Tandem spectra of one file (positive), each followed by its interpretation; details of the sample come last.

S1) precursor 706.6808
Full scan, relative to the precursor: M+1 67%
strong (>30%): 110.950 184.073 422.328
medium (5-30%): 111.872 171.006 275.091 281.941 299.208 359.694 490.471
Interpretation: No confident match or formula. Eluted at 13.4 min. Energy setting: 25.

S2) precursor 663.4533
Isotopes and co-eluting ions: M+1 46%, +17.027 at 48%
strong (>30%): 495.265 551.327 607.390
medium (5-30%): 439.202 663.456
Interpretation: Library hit: Tris(2,4-di-tert-butylphenyl)phosphate; C42H63O4P; [M+H]+; CC(C)(C)c1ccc(OP(=O)(Oc2ccc(C(C)(C)C)cc2C(C)(C)C)Oc2ccc(C(C)(C)C)cc2C(C)(C)C)c(C(C)(C)C)c1. Class: Organic acids and derivatives > Organic phosphoric acids and derivatives. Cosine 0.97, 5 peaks. Eluted at 13.4 min. Energy setting: 25.
Peak assignments: m/z 439.202 C26H32O4P+ | m/z 495.265 C30H40O4P+ | m/z 551.327 C34H48O4P+ | m/z 607.390 C38H56O4P+ (C4H8 lost) | m/z 663.456 precursor

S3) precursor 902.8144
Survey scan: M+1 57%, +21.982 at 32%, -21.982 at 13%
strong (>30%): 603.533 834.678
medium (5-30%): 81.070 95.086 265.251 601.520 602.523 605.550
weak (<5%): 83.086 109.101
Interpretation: triacylglycerol; TG 54:3; C57H104O6; [M+NH4]+. Eluted at 13.4 min. Energy setting: 25.
Peak assignments: m/z 81.070 C6H9+ | m/z 83.086 C6H11+ | m/z 95.086 C7H11+ | m/z 109.101 C8H13+ | m/z 601.520 C39H69O4+ | m/z 603.533 C39H71O4+ | m/z 605.550 C39H73O4+

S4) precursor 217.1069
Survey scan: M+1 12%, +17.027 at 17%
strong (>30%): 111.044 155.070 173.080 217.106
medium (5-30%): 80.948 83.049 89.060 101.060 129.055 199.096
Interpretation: No confident match or formula. Eluted at 13.4 min. Energy setting: 25.

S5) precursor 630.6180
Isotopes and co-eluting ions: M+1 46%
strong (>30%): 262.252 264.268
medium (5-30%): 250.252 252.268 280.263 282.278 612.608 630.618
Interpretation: Composition C42H80NO2+; not identified further. Class: Fatty Acyls. Estimated probability 1.00. Eluted at 13.4 min. Energy setting: 25.
Peak assignments: m/z 250.252 C17H32N+ | m/z 252.268 C17H34N+ | m/z 262.252 C18H32N+ | m/z 280.263 C18H34NO+ | m/z 282.278 C18H36NO+ | m/z 612.608 C42H78NO+ (H2O lost) | m/z 630.618 precursor

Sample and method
Source: Mus musculus
Acquired on: Thermo Q Exactive Plus Orbitrap
Sample: genotype: wild type; time: 3 h NAC; treatment: 24 h fasting then N-acetylcysteine; material: liver; method: positive mode, reversed phase C18; chromatography: Reversed phase; ACQUITY UPLC CSH C18 (100 x 2.1mm,1.7um)
Title: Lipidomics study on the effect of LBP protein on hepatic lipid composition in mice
